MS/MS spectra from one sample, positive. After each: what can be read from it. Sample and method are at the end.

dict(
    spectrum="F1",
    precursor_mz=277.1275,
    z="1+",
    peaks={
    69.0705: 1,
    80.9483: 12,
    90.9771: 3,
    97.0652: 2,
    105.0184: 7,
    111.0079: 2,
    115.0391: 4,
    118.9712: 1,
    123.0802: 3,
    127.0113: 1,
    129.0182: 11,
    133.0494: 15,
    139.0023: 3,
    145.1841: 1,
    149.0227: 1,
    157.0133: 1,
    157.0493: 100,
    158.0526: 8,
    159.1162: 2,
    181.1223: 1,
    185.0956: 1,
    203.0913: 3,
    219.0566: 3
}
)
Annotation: Best structure, with high confidence: Triethyl citrate, CCOC(=O)CC(O)(CC(=O)OCC)C(=O)OCC (C12H20O7, [M+H]+). Estimated probability 0.93. Eluted at 3.6 min.
Possible structures for C12H20O7 [M+H]+ (probability): 0.93 Triethyl citrate, CCOC(=O)CC(O)(CC(=O)OCC)C(=O)OCC; 0.07 none of these
Assigned peaks: m/z 157.0493 C7H9O4+; m/z 133.0494 C5H9O4+; m/z 129.0182 C5H5O4+; m/z 115.0391 C5H7O3+; m/z 105.0184 C3H5O4+

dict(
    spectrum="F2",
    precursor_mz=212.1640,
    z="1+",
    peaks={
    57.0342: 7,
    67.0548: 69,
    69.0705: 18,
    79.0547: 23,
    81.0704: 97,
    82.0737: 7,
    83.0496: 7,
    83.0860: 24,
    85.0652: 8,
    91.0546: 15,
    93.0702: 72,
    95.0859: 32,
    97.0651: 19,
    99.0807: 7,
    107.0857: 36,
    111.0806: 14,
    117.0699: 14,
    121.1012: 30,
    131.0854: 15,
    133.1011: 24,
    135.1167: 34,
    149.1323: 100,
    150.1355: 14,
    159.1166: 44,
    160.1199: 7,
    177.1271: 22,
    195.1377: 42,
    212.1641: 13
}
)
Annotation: The ion is C12H22NO2+. Estimated probability 1.00. Eluted at 3.6 min.
Assigned peaks: m/z 212.1641 C12H22NO2+ (precursor); m/z 195.1377 C12H19O2+ (NH3 lost); m/z 177.1271 C12H17O+ (H2O + NH3 lost); m/z 159.1166 C12H15+ (2 H2O + NH3 lost); m/z 149.1323 C11H17+ (CH5NO2 lost); m/z 135.1167 C10H15+ (C2H7NO2 lost); m/z 133.1011 C10H13+ (C2H9NO2 lost); m/z 131.0854 C10H11+ (C2H11NO2 lost); m/z 121.1012 C9H13+ (C3H9NO2 lost); m/z 117.0699 C9H9+ (C3H13NO2 lost); m/z 111.0806 C7H11O+; m/z 107.0857 C8H11+; m/z 99.0807 C6H11O+; m/z 97.0651 C6H9O+; m/z 95.0859 C7H11+; m/z 93.0702 C7H9+; m/z 91.0546 C7H7+; m/z 85.0652 C5H9O+; m/z 83.0860 C6H11+; m/z 83.0496 C5H7O+; m/z 81.0704 C6H9+; m/z 79.0547 C6H7+; m/z 69.0705 C5H9+; m/z 67.0548 C5H7+; m/z 57.0342 C3H5O+

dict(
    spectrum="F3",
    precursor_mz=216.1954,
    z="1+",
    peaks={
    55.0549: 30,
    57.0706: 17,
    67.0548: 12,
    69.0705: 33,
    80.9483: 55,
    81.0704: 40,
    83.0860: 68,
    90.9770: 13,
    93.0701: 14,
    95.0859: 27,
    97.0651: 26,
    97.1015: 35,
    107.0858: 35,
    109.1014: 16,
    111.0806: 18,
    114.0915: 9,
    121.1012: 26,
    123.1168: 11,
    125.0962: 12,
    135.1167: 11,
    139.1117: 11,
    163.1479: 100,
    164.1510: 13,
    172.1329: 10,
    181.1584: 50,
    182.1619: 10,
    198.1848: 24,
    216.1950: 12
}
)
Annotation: The ion is C12H26NO2+. Estimated probability 1.00. Eluted at 3.6 min.
Possible structures for C12H25NO2 [M+H]+ (probability): 0.15 12-hydroxydodecanamide, NC(=O)CCCCCCCCCCCO; 0.07 3-hydroxydodecanamide, CCCCCCCCCC(O)CC(N)=O; 0.78 none of these
Assigned peaks: m/z 216.1950 C12H26NO2+ (precursor); m/z 198.1848 C12H24NO+ (H2O lost); m/z 181.1584 C12H21O+ (H2O + NH3 lost); m/z 172.1329 C9H18NO2+ (C3H8 lost); m/z 163.1479 C12H19+ (2 H2O + NH3 lost); m/z 139.1117 C9H15O+ (C3H11NO lost); m/z 135.1167 C10H15+ (C2H11NO2 lost); m/z 123.1168 C9H15+ (C3H11NO2 lost); m/z 121.1012 C9H13+ (C3H13NO2 lost); m/z 114.0915 C6H12NO+; m/z 111.0806 C7H11O+; m/z 109.1014 C8H13+; m/z 107.0858 C8H11+; m/z 97.1015 C7H13+; m/z 97.0651 C6H9O+; m/z 95.0859 C7H11+; m/z 93.0701 C7H9+; m/z 83.0860 C6H11+; m/z 81.0704 C6H9+; m/z 69.0705 C5H9+; m/z 67.0548 C5H7+; m/z 57.0706 C4H9+; m/z 55.0549 C4H7+

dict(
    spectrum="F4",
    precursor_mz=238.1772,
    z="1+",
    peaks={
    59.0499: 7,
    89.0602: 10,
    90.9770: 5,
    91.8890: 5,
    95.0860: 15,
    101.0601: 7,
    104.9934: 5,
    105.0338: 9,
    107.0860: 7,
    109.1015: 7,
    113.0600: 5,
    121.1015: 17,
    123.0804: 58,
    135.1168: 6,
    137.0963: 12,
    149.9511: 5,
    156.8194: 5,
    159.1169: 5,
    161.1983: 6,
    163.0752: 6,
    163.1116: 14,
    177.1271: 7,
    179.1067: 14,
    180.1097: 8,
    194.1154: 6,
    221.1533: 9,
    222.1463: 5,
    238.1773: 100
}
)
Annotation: The ion is C12H25NNaO2+. Another ion of the same compound would help confirm this. Estimated probability 0.96. Eluted at 3.6 min.
Assigned peaks: m/z 238.1773 C12H25NNaO2+ (precursor); m/z 222.1463 C11H21NNaO2+ (CH4 lost); m/z 194.1154 C9H17NNaO2+ (C3H8 lost); m/z 137.0963 C9H13O+; m/z 135.1168 C10H15+; m/z 123.0804 C8H11O+; m/z 121.1015 C9H13+; m/z 113.0600 C6H9O2+; m/z 109.1015 C8H13+; m/z 107.0860 C8H11+; m/z 101.0601 C5H9O2+; m/z 95.0860 C7H11+; m/z 59.0499 C3H7O+

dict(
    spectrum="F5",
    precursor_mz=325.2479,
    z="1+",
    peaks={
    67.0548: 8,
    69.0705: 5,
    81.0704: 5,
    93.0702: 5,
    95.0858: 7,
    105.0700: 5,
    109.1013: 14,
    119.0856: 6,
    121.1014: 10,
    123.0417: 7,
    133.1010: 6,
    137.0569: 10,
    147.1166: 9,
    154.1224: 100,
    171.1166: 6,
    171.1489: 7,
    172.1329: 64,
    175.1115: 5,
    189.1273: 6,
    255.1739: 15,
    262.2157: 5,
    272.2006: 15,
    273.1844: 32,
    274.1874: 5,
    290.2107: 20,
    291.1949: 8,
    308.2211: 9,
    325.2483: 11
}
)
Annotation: C18H33N2O3+; most likely C18H32N2O3 as [M+H]+. No structure assigned. Estimated probability 0.76. Eluted at 3.6 min.
Assigned peaks: m/z 325.2483 C18H33N2O3+ (precursor); m/z 272.2006 C18H26NO+ (2 H2O + NH3 lost); m/z 175.1115 C12H15O+; m/z 172.1329 C9H18NO2+; m/z 171.1489 C9H19N2O+; m/z 171.1166 C13H15+; m/z 154.1224 C9H16NO+; m/z 147.1166 C11H15+; m/z 133.1010 C10H13+; m/z 121.1014 C9H13+; m/z 119.0856 C9H11+; m/z 109.1013 C8H13+; m/z 105.0700 C8H9+; m/z 95.0858 C7H11+; m/z 93.0702 C7H9+; m/z 81.0704 C6H9+; m/z 69.0705 C5H9+; m/z 67.0548 C5H7+

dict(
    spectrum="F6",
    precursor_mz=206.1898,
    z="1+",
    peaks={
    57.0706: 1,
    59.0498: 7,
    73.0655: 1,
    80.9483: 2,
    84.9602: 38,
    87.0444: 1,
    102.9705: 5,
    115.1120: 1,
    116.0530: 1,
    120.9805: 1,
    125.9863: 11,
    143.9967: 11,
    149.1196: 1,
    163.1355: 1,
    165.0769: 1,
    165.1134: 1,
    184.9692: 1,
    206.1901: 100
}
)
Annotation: No annotation. Eluted at 3.7 min.

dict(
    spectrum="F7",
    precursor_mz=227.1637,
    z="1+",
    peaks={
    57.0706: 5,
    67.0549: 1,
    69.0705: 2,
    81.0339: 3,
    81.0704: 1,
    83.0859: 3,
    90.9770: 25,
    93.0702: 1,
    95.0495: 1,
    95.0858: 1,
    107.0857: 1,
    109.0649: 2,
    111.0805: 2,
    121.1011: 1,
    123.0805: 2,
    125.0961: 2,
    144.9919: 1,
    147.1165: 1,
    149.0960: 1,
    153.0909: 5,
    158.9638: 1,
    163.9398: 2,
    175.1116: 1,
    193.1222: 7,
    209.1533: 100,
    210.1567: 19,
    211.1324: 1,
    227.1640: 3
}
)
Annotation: The ion is C13H23O3+. Estimated probability 1.00. Eluted at 3.7 min.
Assigned peaks: m/z 227.1640 C13H23O3+ (precursor); m/z 209.1533 C13H21O2+ (H2O lost); m/z 193.1222 C12H17O2+ (CH6O lost); m/z 153.0909 C9H13O2+ (C4H10O lost); m/z 57.0706 C4H9+

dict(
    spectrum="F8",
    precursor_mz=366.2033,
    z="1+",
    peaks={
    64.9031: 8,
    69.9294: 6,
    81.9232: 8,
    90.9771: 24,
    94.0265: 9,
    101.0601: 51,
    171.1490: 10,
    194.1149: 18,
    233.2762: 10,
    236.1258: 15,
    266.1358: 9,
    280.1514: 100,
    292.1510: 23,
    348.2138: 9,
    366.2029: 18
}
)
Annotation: No annotation. Eluted at 3.7 min.

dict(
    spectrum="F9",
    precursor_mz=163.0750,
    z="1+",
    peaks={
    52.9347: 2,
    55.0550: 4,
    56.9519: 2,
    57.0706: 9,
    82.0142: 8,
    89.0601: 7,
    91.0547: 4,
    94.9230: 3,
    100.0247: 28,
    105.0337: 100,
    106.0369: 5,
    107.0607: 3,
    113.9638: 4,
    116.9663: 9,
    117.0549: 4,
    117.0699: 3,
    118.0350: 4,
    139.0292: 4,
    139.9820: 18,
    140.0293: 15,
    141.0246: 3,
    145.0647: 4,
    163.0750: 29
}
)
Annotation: The ion is C10H11O2+. May be an in-source fragment. Estimated probability 0.98. Eluted at 3.7 min.
Assigned peaks: m/z 163.0750 C10H11O2+ (precursor); m/z 145.0647 C10H9O+ (H2O lost); m/z 105.0337 C7H5O+ (C3H6O lost); m/z 55.0550 C4H7+

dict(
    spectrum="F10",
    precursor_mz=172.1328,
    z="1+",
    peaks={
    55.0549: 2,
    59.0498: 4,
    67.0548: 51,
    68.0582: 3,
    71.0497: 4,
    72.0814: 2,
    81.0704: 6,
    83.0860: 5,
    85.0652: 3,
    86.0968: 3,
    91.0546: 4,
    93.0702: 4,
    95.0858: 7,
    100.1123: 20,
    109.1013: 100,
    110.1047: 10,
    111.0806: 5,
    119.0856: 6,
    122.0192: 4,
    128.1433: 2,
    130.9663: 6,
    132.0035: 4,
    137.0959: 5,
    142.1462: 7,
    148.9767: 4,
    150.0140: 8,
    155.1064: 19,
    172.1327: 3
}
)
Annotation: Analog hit: FA 9:2 | [M+H]+ | delta +17.0265 | +H3N. Ion formula C9H18NO2+. Treat the relationship as a lead only. Eluted at 3.8 min.
Assigned peaks: m/z 172.1327 C9H18NO2+ (precursor); m/z 155.1064 C9H15O2+ (NH3 lost); m/z 137.0959 C9H13O+ (H2O + NH3 lost); m/z 119.0856 C9H11+ (2 H2O + NH3 lost); m/z 111.0806 C7H11O+ (C2H7NO lost); m/z 109.1013 C8H13+ (CH5NO2 lost); m/z 100.1123 C6H14N+ (C3H4O2 lost); m/z 95.0858 C7H11+ (C2H7NO2 lost); m/z 93.0702 C7H9+ (C2H9NO2 lost); m/z 91.0546 C7H7+ (C2H11NO2 lost); m/z 86.0968 C5H12N+ (C4H6O2 lost); m/z 85.0652 C5H9O+ (C4H9NO lost); m/z 83.0860 C6H11+ (C3H7NO2 lost); m/z 81.0704 C6H9+ (C3H9NO2 lost); m/z 72.0814 C4H10N+; m/z 71.0497 C4H7O+; m/z 67.0548 C5H7+; m/z 59.0498 C3H7O+; m/z 55.0549 C4H7+

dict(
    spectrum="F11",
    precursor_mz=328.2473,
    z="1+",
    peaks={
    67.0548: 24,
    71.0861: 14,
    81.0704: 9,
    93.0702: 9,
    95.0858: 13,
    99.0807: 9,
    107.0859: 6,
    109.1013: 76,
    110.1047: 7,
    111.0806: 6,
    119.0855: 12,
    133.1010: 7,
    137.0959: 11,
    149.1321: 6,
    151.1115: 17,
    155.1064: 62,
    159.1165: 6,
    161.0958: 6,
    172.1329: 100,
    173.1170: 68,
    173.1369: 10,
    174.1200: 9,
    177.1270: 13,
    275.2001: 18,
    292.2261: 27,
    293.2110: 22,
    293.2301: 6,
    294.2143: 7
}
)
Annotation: The ion is C18H34NO4+. Estimated probability 1.00. Eluted at 3.8 min.
Assigned peaks: m/z 293.2110 C18H29O3+ (H2O + NH3 lost); m/z 275.2001 C18H27O2+ (2 H2O + NH3 lost); m/z 177.1270 C12H17O+; m/z 173.1170 C9H17O3+; m/z 172.1329 C9H18NO2+; m/z 161.0958 C11H13O+; m/z 159.1165 C12H15+; m/z 155.1064 C9H15O2+; m/z 151.1115 C10H15O+; m/z 149.1321 C11H17+; m/z 137.0959 C9H13O+; m/z 133.1010 C10H13+; m/z 119.0855 C9H11+; m/z 111.0806 C7H11O+; m/z 109.1013 C8H13+; m/z 107.0859 C8H11+; m/z 99.0807 C6H11O+; m/z 95.0858 C7H11+; m/z 93.0702 C7H9+; m/z 81.0704 C6H9+; m/z 71.0861 C5H11+; m/z 67.0548 C5H7+

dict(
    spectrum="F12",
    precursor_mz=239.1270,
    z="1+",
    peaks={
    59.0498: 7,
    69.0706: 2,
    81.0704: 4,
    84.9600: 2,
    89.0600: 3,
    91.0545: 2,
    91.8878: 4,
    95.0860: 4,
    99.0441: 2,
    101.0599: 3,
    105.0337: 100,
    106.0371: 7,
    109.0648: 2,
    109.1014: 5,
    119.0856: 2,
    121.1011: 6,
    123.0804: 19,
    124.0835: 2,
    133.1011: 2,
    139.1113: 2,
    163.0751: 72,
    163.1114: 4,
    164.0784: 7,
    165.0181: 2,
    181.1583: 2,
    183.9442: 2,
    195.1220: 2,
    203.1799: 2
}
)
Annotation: C13H19O4+; most likely C13H18O4 as [M+H]+. No structure assigned. Estimated probability 0.95. Eluted at 3.8 min.
Possible structures for C13H18O4 [M+H]+ (probability): 0.14 2-[2-(2-methoxyethoxy)ethoxy]-1-phenylethanone, COCCOCCOCC(=O)c1ccccc1; 0.09 1-(2-hydroxypropoxy)propan-2-yl benzoate, CC(O)COCC(C)OC(=O)c1ccccc1; 0.77 none of these
Assigned peaks: m/z 163.1114 C11H15O+ (C2H4O3 lost); m/z 163.0751 C10H11O2+ (C3H8O2 lost); m/z 123.0804 C8H11O+; m/z 121.1011 C9H13+; m/z 109.1014 C8H13+; m/z 105.0337 C7H5O+; m/z 95.0860 C7H11+; m/z 81.0704 C6H9+; m/z 59.0498 C3H7O+

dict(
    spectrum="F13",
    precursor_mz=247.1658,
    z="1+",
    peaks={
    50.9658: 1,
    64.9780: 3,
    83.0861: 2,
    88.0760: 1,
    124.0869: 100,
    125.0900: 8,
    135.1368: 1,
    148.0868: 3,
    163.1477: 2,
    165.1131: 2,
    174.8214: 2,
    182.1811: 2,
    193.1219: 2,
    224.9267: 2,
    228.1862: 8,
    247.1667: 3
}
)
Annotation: The ion is C12H19N6+. Estimated probability 0.97. Eluted at 3.8 min.
Assigned peaks: m/z 247.1667 C12H19N6+ (precursor); m/z 124.0869 C6H10N3+

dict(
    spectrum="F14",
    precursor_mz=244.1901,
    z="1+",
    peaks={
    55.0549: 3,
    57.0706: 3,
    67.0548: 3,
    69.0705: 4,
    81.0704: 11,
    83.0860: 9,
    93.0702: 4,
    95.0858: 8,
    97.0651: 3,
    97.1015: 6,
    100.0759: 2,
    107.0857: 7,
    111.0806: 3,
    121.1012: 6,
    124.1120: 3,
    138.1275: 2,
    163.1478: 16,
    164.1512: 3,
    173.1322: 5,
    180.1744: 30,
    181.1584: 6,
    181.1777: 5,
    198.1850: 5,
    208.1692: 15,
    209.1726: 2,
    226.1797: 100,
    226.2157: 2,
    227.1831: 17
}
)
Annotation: C13H26NO3+; most likely C13H25NO3 as [M+H]+. No structure assigned. Estimated probability 0.98. Eluted at 3.8 min.
Possible structures for C13H25NO3 [M+H]+ (probability): 0.21 13-amino-13-oxotridecanoic acid, NC(=O)CCCCCCCCCCCC(=O)O (in silico); 0.79 none of these
Assigned peaks: m/z 226.1797 C13H24NO2+ (H2O lost); m/z 208.1692 C13H22NO+ (2 H2O lost); m/z 198.1850 C12H24NO+ (CH2O2 lost); m/z 181.1584 C12H21O+ (CH5NO2 lost); m/z 180.1744 C12H22N+ (CH2O2 + H2O lost); m/z 173.1322 C13H17+ (H9NO3 lost); m/z 163.1478 C12H19+ (CH7NO3 lost); m/z 121.1012 C9H13+; m/z 107.0857 C8H11+; m/z 97.1015 C7H13+; m/z 95.0858 C7H11+; m/z 83.0860 C6H11+; m/z 81.0704 C6H9+

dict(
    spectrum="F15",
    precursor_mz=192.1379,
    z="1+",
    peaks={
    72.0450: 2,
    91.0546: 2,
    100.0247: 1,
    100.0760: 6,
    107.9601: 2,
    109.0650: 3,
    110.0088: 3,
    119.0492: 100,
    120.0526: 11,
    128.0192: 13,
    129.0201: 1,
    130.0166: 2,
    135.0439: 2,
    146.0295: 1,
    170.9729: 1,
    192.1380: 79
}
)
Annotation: The ion is C12H18NO+. Estimated probability 1.00. Eluted at 3.9 min.
Assigned peaks: m/z 192.1380 C12H18NO+ (precursor); m/z 119.0492 C8H7O+ (C4H11N lost); m/z 100.0760 C5H10NO+ (C7H8 lost)

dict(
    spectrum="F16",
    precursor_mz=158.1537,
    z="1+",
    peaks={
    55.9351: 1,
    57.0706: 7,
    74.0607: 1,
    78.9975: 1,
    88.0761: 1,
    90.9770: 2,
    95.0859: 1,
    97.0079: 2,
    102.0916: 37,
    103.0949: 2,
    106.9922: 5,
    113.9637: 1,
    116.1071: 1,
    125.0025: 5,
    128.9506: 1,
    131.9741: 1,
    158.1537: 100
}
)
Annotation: The ion is C9H20NO+. Estimated probability 1.00. Eluted at 4.0 min.
Assigned peaks: m/z 158.1537 C9H20NO+ (precursor); m/z 102.0916 C5H12NO+ (C4H8 lost); m/z 57.0706 C4H9+

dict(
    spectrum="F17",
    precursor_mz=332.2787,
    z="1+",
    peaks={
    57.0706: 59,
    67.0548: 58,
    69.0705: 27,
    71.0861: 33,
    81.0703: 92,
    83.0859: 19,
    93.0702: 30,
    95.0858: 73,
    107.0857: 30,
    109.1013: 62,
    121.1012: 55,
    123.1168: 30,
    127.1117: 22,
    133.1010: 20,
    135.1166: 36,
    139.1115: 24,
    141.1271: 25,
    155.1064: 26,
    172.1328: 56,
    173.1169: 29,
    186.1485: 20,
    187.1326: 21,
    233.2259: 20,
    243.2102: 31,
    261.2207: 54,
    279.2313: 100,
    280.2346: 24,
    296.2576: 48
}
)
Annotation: The ion is C18H38NO4+. Estimated probability 1.00. Eluted at 4.1 min.
Assigned peaks: m/z 279.2313 C18H31O2+ (2 H2O + NH3 lost); m/z 261.2207 C18H29O+ (H9NO3 lost); m/z 243.2102 C18H27+ (H11NO4 lost); m/z 233.2259 C17H29+ (CH9NO4 lost); m/z 187.1326 C10H19O3+; m/z 186.1485 C10H20NO2+; m/z 173.1169 C9H17O3+; m/z 172.1328 C9H18NO2+; m/z 155.1064 C9H15O2+; m/z 141.1271 C9H17O+; m/z 139.1115 C9H15O+; m/z 135.1166 C10H15+; m/z 133.1010 C10H13+; m/z 127.1117 C8H15O+; m/z 123.1168 C9H15+; m/z 121.1012 C9H13+; m/z 109.1013 C8H13+; m/z 107.0857 C8H11+; m/z 95.0858 C7H11+; m/z 93.0702 C7H9+; m/z 83.0859 C6H11+; m/z 81.0703 C6H9+; m/z 71.0861 C5H11+; m/z 69.0705 C5H9+; m/z 67.0548 C5H7+; m/z 57.0706 C4H9+

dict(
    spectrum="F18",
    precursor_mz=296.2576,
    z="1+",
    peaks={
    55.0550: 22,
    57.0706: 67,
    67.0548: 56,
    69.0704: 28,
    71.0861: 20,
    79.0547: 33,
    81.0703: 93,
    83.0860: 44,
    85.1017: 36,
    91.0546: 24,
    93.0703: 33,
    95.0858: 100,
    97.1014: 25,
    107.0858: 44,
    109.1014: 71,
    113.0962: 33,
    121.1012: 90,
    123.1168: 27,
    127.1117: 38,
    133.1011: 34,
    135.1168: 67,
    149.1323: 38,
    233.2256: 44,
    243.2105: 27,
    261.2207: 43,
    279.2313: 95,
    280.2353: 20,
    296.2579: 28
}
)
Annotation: The ion is C18H34NO2+. Estimated probability 1.00. Eluted at 4.1 min.
Assigned peaks: m/z 296.2579 C18H34NO2+ (precursor); m/z 279.2313 C18H31O2+ (NH3 lost); m/z 261.2207 C18H29O+ (H2O + NH3 lost); m/z 243.2105 C18H27+ (2 H2O + NH3 lost); m/z 149.1323 C11H17+; m/z 135.1168 C10H15+; m/z 133.1011 C10H13+; m/z 127.1117 C8H15O+; m/z 123.1168 C9H15+; m/z 121.1012 C9H13+; m/z 113.0962 C7H13O+; m/z 109.1014 C8H13+; m/z 107.0858 C8H11+; m/z 97.1014 C7H13+; m/z 95.0858 C7H11+; m/z 93.0703 C7H9+; m/z 91.0546 C7H7+; m/z 85.1017 C6H13+; m/z 83.0860 C6H11+; m/z 81.0703 C6H9+; m/z 79.0547 C6H7+; m/z 71.0861 C5H11+; m/z 69.0704 C5H9+; m/z 67.0548 C5H7+; m/z 57.0706 C4H9+; m/z 55.0550 C4H7+

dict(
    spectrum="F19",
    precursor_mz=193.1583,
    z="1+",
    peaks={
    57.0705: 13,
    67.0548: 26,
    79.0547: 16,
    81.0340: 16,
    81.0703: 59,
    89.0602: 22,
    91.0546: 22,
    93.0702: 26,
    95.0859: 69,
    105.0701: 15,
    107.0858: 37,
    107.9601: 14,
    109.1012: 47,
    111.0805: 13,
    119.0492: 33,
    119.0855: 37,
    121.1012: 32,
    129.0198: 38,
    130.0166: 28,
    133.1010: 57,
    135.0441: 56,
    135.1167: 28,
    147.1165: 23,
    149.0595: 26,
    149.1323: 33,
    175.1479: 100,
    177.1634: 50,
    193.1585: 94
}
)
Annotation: The ion is C13H21O+. May be an in-source fragment. Estimated probability 1.00. Eluted at 4.1 min.
Assigned peaks: m/z 193.1585 C13H21O+ (precursor); m/z 175.1479 C13H19+ (H2O lost); m/z 149.1323 C11H17+ (C2H4O lost); m/z 147.1165 C11H15+ (C2H6O lost); m/z 135.1167 C10H15+ (C3H6O lost); m/z 133.1010 C10H13+ (C3H8O lost); m/z 121.1012 C9H13+ (C4H8O lost); m/z 119.0855 C9H11+ (C4H10O lost); m/z 111.0805 C7H11O+ (C6H10 lost); m/z 109.1012 C8H13+ (C5H8O lost); m/z 107.0858 C8H11+ (C5H10O lost); m/z 105.0701 C8H9+ (C5H12O lost); m/z 95.0859 C7H11+ (C6H10O lost); m/z 93.0702 C7H9+; m/z 91.0546 C7H7+; m/z 81.0703 C6H9+; m/z 81.0340 C5H5O+; m/z 79.0547 C6H7+; m/z 67.0548 C5H7+; m/z 57.0705 C4H9+

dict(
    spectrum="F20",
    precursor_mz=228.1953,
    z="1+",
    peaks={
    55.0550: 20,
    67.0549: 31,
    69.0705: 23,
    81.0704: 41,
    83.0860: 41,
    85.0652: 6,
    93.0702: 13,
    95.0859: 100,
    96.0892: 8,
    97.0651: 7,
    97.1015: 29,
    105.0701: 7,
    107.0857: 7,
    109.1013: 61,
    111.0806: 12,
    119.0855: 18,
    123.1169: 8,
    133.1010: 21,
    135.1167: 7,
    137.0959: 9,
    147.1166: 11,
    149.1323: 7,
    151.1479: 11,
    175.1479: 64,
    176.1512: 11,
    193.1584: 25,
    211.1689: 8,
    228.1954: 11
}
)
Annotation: The ion is C13H26NO2+. Likely class: Fatty Acyls. Estimated probability 1.00. Eluted at 4.1 min.
Assigned peaks: m/z 228.1954 C13H26NO2+ (precursor); m/z 211.1689 C13H23O2+ (NH3 lost); m/z 193.1584 C13H21O+ (H2O + NH3 lost); m/z 175.1479 C13H19+ (2 H2O + NH3 lost); m/z 151.1479 C11H19+ (C2H7NO2 lost); m/z 149.1323 C11H17+ (C2H9NO2 lost); m/z 147.1166 C11H15+ (C2H11NO2 lost); m/z 135.1167 C10H15+ (C3H11NO2 lost); m/z 133.1010 C10H13+ (C3H13NO2 lost); m/z 123.1169 C9H15+; m/z 119.0855 C9H11+; m/z 111.0806 C7H11O+; m/z 109.1013 C8H13+; m/z 107.0857 C8H11+; m/z 105.0701 C8H9+; m/z 97.1015 C7H13+; m/z 97.0651 C6H9O+; m/z 95.0859 C7H11+; m/z 93.0702 C7H9+; m/z 85.0652 C5H9O+; m/z 83.0860 C6H11+; m/z 81.0704 C6H9+; m/z 69.0705 C5H9+; m/z 67.0549 C5H7+; m/z 55.0550 C4H7+

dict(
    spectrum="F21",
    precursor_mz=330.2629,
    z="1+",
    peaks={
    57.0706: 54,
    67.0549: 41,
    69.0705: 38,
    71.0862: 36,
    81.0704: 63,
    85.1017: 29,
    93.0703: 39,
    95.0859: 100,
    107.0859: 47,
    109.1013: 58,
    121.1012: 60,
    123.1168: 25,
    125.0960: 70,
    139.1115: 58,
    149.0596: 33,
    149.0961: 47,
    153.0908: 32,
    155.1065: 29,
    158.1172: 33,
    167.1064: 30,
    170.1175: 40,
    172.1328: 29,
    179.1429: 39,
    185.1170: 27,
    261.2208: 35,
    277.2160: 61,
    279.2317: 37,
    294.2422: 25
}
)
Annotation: The ion is C18H36NO4+. Estimated probability 1.00. Eluted at 4.2 min.
Assigned peaks: m/z 294.2422 C18H32NO2+ (2 H2O lost); m/z 277.2160 C18H29O2+ (2 H2O + NH3 lost); m/z 185.1170 C10H17O3+; m/z 179.1429 C12H19O+; m/z 172.1328 C9H18NO2+; m/z 170.1175 C9H16NO2+; m/z 167.1064 C10H15O2+; m/z 158.1172 C8H16NO2+; m/z 155.1065 C9H15O2+; m/z 153.0908 C9H13O2+; m/z 149.0961 C10H13O+; m/z 149.0596 C9H9O2+; m/z 139.1115 C9H15O+; m/z 125.0960 C8H13O+; m/z 123.1168 C9H15+; m/z 121.1012 C9H13+; m/z 109.1013 C8H13+; m/z 107.0859 C8H11+; m/z 95.0859 C7H11+; m/z 93.0703 C7H9+; m/z 85.1017 C6H13+; m/z 81.0704 C6H9+; m/z 71.0862 C5H11+; m/z 69.0705 C5H9+; m/z 67.0549 C5H7+; m/z 57.0706 C4H9+

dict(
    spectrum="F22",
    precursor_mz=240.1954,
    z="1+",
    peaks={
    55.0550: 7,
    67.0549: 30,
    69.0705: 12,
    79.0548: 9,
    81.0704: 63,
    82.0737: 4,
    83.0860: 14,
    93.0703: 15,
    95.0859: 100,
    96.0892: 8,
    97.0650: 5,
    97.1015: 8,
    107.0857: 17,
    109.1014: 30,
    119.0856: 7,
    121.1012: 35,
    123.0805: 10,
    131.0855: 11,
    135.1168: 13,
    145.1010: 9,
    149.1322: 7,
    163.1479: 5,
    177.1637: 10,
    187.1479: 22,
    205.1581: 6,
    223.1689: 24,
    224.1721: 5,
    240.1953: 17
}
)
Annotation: The ion is C14H26NO2+. Estimated probability 0.99. Eluted at 4.2 min.
Assigned peaks: m/z 240.1953 C14H26NO2+ (precursor); m/z 223.1689 C14H23O2+ (NH3 lost); m/z 205.1581 C14H21O+ (H2O + NH3 lost); m/z 187.1479 C14H19+ (2 H2O + NH3 lost); m/z 177.1637 C13H21+ (CH5NO2 lost); m/z 163.1479 C12H19+ (C2H7NO2 lost); m/z 149.1322 C11H17+ (C3H9NO2 lost); m/z 145.1010 C11H13+ (C3H13NO2 lost); m/z 135.1168 C10H15+; m/z 131.0855 C10H11+; m/z 123.0805 C8H11O+; m/z 121.1012 C9H13+; m/z 119.0856 C9H11+; m/z 109.1014 C8H13+; m/z 107.0857 C8H11+; m/z 97.1015 C7H13+; m/z 97.0650 C6H9O+; m/z 95.0859 C7H11+; m/z 93.0703 C7H9+; m/z 83.0860 C6H11+; m/z 81.0704 C6H9+; m/z 79.0548 C6H7+; m/z 69.0705 C5H9+; m/z 67.0549 C5H7+; m/z 55.0550 C4H7+

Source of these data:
Mass spectrometer: Q Exactive
Study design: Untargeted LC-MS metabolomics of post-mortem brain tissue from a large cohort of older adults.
Run type: blank
Project: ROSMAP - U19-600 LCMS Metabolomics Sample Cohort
